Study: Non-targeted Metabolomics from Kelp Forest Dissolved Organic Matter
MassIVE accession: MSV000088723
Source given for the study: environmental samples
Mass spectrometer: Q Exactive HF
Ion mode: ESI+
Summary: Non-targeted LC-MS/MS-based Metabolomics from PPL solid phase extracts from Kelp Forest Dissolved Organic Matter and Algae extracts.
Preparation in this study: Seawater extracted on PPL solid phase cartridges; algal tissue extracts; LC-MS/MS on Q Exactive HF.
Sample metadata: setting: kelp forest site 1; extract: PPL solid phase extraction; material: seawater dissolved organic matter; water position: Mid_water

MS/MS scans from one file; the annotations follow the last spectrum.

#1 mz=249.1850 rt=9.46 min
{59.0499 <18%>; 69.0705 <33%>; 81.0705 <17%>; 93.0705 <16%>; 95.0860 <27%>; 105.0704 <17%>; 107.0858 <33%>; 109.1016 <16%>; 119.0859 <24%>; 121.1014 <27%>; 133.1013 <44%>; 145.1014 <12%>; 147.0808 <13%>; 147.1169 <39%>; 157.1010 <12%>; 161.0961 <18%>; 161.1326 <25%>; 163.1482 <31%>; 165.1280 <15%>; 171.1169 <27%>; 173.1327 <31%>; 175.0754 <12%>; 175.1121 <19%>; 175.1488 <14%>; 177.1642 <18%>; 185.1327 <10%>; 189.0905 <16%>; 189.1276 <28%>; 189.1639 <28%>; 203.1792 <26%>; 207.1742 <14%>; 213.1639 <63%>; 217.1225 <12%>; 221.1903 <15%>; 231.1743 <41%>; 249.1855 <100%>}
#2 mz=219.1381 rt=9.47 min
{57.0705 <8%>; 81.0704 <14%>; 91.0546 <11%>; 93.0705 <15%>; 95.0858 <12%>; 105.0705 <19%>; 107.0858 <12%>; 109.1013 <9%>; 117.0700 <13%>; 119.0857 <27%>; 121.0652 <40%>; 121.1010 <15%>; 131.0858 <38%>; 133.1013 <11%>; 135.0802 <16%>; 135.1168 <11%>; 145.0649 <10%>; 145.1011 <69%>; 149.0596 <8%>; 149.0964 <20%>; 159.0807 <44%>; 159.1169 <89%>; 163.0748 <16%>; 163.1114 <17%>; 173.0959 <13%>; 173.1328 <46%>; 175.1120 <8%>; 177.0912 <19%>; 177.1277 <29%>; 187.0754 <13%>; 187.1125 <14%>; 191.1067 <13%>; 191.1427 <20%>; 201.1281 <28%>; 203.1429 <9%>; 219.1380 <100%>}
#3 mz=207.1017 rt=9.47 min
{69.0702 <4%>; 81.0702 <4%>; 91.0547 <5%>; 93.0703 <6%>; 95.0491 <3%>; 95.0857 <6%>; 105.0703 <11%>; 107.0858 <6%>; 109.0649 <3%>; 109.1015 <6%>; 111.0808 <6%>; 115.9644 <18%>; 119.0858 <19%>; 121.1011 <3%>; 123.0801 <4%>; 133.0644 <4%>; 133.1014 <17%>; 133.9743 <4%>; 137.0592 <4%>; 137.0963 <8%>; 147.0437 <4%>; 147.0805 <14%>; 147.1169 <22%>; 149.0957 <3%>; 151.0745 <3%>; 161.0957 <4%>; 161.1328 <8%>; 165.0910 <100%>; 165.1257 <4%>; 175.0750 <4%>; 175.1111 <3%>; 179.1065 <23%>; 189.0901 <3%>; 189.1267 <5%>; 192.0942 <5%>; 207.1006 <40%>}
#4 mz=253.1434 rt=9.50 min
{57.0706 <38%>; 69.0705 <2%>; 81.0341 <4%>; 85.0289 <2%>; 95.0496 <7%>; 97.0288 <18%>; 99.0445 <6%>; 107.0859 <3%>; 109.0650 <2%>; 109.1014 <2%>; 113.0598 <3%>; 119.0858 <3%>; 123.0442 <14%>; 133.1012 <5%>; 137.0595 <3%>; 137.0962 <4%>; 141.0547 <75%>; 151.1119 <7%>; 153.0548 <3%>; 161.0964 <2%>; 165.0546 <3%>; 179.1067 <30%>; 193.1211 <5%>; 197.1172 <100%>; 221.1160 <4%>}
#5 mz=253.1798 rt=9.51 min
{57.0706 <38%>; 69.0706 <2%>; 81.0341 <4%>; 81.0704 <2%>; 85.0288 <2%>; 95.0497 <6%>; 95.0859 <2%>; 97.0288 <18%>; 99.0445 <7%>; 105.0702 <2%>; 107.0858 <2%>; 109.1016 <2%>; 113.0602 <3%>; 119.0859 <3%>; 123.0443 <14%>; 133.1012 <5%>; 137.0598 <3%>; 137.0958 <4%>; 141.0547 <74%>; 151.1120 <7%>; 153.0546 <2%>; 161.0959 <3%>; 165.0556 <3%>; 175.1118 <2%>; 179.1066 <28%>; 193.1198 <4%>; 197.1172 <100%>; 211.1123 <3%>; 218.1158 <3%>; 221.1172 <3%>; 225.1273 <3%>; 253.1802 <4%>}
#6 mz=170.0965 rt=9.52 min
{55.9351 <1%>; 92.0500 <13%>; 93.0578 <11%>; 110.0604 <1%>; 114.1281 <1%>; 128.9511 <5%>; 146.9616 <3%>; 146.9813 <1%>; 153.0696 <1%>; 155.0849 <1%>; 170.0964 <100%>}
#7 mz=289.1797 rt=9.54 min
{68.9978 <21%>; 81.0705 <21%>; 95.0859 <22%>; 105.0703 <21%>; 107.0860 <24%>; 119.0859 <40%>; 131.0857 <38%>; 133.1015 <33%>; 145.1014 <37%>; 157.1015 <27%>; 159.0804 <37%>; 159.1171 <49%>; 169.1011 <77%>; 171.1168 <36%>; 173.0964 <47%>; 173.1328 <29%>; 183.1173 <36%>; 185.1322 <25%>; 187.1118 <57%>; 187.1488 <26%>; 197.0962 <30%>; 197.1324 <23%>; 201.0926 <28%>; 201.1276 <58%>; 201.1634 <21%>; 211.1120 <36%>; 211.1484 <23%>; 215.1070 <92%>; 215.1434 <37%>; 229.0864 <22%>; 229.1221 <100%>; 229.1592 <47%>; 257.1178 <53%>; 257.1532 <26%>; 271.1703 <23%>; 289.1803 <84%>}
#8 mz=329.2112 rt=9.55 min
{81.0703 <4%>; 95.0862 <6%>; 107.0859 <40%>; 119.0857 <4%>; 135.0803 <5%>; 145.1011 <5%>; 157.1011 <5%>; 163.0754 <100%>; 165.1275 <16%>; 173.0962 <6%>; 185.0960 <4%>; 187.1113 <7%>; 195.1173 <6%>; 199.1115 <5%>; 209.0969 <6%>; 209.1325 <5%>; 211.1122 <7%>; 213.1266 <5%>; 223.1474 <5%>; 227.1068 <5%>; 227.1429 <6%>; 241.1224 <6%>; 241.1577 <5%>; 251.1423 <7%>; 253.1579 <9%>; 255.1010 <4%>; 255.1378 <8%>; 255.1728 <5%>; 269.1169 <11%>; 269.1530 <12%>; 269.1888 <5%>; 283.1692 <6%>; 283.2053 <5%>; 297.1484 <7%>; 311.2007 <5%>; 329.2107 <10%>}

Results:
1 (249.1850): Composition C16H25O2+; not identified further. Estimated probability 1.00.
Fragment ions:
249.1855: C16H25O2+ (precursor)
231.1743: C16H23O+ loss of H2O
221.1903: C15H25O+ loss of CO
213.1639: C16H21+ loss of 2 H2O
207.1742: C14H23O+ loss of C2H2O
203.1792: C15H23+ loss of CH2O2
189.1639: C14H21+ loss of C2H4O2
189.1276: C13H17O+ loss of C3H8O
185.1327: C14H17+ loss of C2H8O2
177.1642: C13H21+ loss of C3H4O2
175.1488: C13H19+ loss of C3H6O2
175.1121: C12H15O+ loss of C4H10O
173.1327: C13H17+ loss of C3H8O2
171.1169: C13H15+ loss of C3H10O2
165.1280: C11H17O+ loss of C5H8O
163.1482: C12H19+ loss of C4H6O2
161.1326: C12H17+ loss of C4H8O2
161.0961: C11H13O+ loss of C5H12O
147.1169: C11H15+ loss of C5H10O2
147.0808: C10H11O+ loss of C6H14O
145.1014: C11H13+ loss of C5H12O2
133.1013: C10H13+ loss of C6H12O2
121.1014: C9H13+ loss of C7H12O2
119.0859: C9H11+ loss of C7H14O2
109.1016: C8H13+ loss of C8H12O2
107.0858: C8H11+ loss of C8H14O2
105.0704: C8H9+ loss of C8H16O2
95.0860: C7H11+ loss of C9H14O2
93.0705: C7H9+ loss of C9H16O2
81.0705: C6H9+ loss of C10H16O2
69.0705: C5H9+ loss of C11H16O2
59.0499: C3H7O+ loss of C13H18O
2 (219.1381): Composition C14H19O2+; not identified further. Estimated probability 1.00.
Fragment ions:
219.1380: C14H19O2+ (precursor)
201.1281: C14H17O+ loss of H2O
191.1427: C13H19O+ loss of CO
191.1067: C12H15O2+ loss of C2H4
187.1125: C13H15O+ loss of CH4O
177.1277: C12H17O+ loss of C2H2O
177.0912: C11H13O2+ loss of C3H6
175.1120: C12H15O+ loss of C2H4O
173.1328: C13H17+ loss of CH2O2
173.0959: C12H13O+ loss of C2H6O
163.1114: C11H15O+ loss of C3H4O
163.0748: C10H11O2+ loss of C4H8
159.1169: C12H15+ loss of C2H4O2
159.0807: C11H11O+ loss of C3H8O
149.0964: C10H13O+ loss of C4H6O
149.0596: C9H9O2+ loss of C5H10
145.1011: C11H13+ loss of C3H6O2
145.0649: C10H9O+ loss of C4H10O
135.1168: C10H15+ loss of C4H4O2
135.0802: C9H11O+ loss of C5H8O
133.1013: C10H13+ loss of C4H6O2
131.0858: C10H11+ loss of C4H8O2
121.1010: C9H13+ loss of C5H6O2
121.0652: C8H9O+ loss of C6H10O
119.0857: C9H11+ loss of C5H8O2
117.0700: C9H9+ loss of C5H10O2
109.1013: C8H13+ loss of C6H6O2
107.0858: C8H11+ loss of C6H8O2
105.0705: C8H9+ loss of C6H10O2
95.0858: C7H11+ loss of C7H8O2
93.0705: C7H9+ loss of C7H10O2
91.0546: C7H7+ loss of C7H12O2
81.0704: C6H9+ loss of C8H10O2
57.0705: C4H9+ loss of C10H10O2
3 (207.1017): Composition C12H15O3+; not identified further.
Fragment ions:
207.1006: C12H15O3+ (precursor)
179.1065: C11H15O2+ loss of CO
175.0750: C11H11O2+ loss of CH4O
165.0910: C10H13O2+ loss of C2H2O
161.0957: C11H13O+ loss of CH2O2
147.0805: C10H11O+ loss of C2H4O2
137.0963: C9H13O+ loss of C3H2O2
133.1014: C10H13+ loss of C2H2O3
119.0858: C9H11+ loss of C3H4O3
111.0808: C7H11O+ loss of C5H4O2
109.1015: C8H13+ loss of C4H2O3
107.0858: C8H11+ loss of C4H4O3
105.0703: C8H9+ loss of C4H6O3
95.0857: C7H11+ loss of C5H4O3
93.0703: C7H9+ loss of C5H6O3
91.0547: C7H7+ loss of C5H8O3
4 (253.1434): Composition C14H21O4+; not identified further. Estimated probability 0.94.
Fragment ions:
197.1172: C11H17O3+ loss of C3H4O
179.1067: C11H15O2+ loss of C3H6O2
151.1119: C10H15O+ loss of C4H6O3
141.0547: C7H9O3+ loss of C7H12O
137.0962: C9H13O+ loss of C5H8O3
133.1012: C10H13+ loss of C4H8O4
123.0442: C7H7O2+ loss of C7H14O2
99.0445: C5H7O2+ loss of C9H14O2
97.0288: C5H5O2+ loss of C9H16O2
95.0496: C6H7O+ loss of C8H14O3
57.0706: C4H9+ loss of C10H12O4
5 (253.1798): Likely formula C15H24O3 ([M+H]+, ion C15H25O3+). Estimated probability 0.93.
Ranked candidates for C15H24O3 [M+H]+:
5,7-ditert-butyl-8-oxabicyclo[3.2.1]octane-3,6-dione, CC(C)(C)C1C(=O)C2(C(C)(C)C)CC(=O)CC1O2 0.09
CC(C)(C)CC(=O)C=CC=CC(=O)OC(C)(C)C (in silico) 0.04
other 0.87
Fragment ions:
253.1802: C15H25O3+ (precursor)
197.1172: C11H17O3+ loss of C4H8
179.1066: C11H15O2+ loss of C4H10O
151.1120: C10H15O+ loss of C5H10O2
141.0547: C7H9O3+ loss of C8H16
137.0958: C9H13O+ loss of C6H12O2
133.1012: C10H13+ loss of C5H12O3
123.0443: C7H7O2+ loss of C8H18O
99.0445: C5H7O2+ loss of C10H18O
97.0288: C5H5O2+ loss of C10H20O
95.0497: C6H7O+ loss of C9H18O2
57.0706: C4H9+ loss of C11H16O3
6 (170.0965): Composition C12H12N+; not identified further. Likely class: Benzene and substituted derivatives. Estimated probability 1.00.
Fragment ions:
170.0964: C12H12N+ (precursor)
153.0696: C12H9+ loss of NH3
93.0578: C6H7N+•
92.0500: C6H6N+ loss of C6H6
7 (289.1797): Composition C18H25O3+; not identified further.
Fragment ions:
289.1803: C18H25O3+ (precursor)
271.1703: C18H23O2+ loss of H2O
229.1592: C16H21O+ loss of C2H4O2
229.1221: C15H17O2+ loss of C3H8O
215.1434: C15H19O+ loss of C3H6O2
215.1070: C14H15O2+ loss of C4H10O
211.1484: C16H19+ loss of C2H6O3
211.1120: C15H15O+ loss of C3H10O2
201.1634: C15H21+ loss of C3H4O3
201.1276: C14H17O+ loss of C4H8O2
201.0926: C13H13O2+ loss of C5H12O
197.1324: C15H17+ loss of C3H8O3
187.1488: C14H19+ loss of C4H6O3
187.1118: C13H15O+ loss of C5H10O2
185.1322: C14H17+ loss of C4H8O3
183.1173: C14H15+ loss of C4H10O3
173.1328: C13H17+ loss of C5H8O3
173.0964: C12H13O+ loss of C6H12O2
171.1168: C13H15+ loss of C5H10O3
169.1011: C13H13+ loss of C5H12O3
159.1171: C12H15+ loss of C6H10O3
159.0804: C11H11O+ loss of C7H14O2
157.1015: C12H13+ loss of C6H12O3
145.1014: C11H13+ loss of C7H12O3
133.1015: C10H13+ loss of C8H12O3
131.0857: C10H11+ loss of C8H14O3
119.0859: C9H11+ loss of C9H14O3
107.0860: C8H11+ loss of C10H14O3
105.0703: C8H9+ loss of C10H16O3
95.0859: C7H11+ loss of C11H14O3
81.0705: C6H9+
68.9978: C3HO2+
8 (329.2112): Composition C21H29O3+; not identified further. Estimated probability 1.00.
Fragment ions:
329.2107: C21H29O3+ (precursor)
311.2007: C21H27O2+ loss of H2O
283.1692: C19H23O2+ loss of C2H6O
255.1378: C17H19O2+ loss of C4H10O
241.1224: C16H17O2+ loss of C5H12O
227.1429: C16H19O+ loss of C5H10O2
227.1068: C15H15O2+ loss of C6H14O
211.1122: C15H15O+ loss of C6H14O2
209.1325: C16H17+ loss of C5H12O3
199.1115: C14H15O+ loss of C7H14O2
195.1173: C15H15+ loss of C6H14O3
187.1113: C13H15O+ loss of C8H14O2
185.0960: C13H13O+ loss of C8H16O2
173.0962: C12H13O+ loss of C9H16O2
165.1275: C11H17O+ loss of C10H12O2
163.0754: C10H11O2+ loss of C11H18O
157.1011: C12H13+ loss of C9H16O3
145.1011: C11H13+ loss of C10H16O3
135.0803: C9H11O+ loss of C12H18O2
119.0857: C9H11+
107.0859: C8H11+
95.0862: C7H11+
81.0703: C6H9+
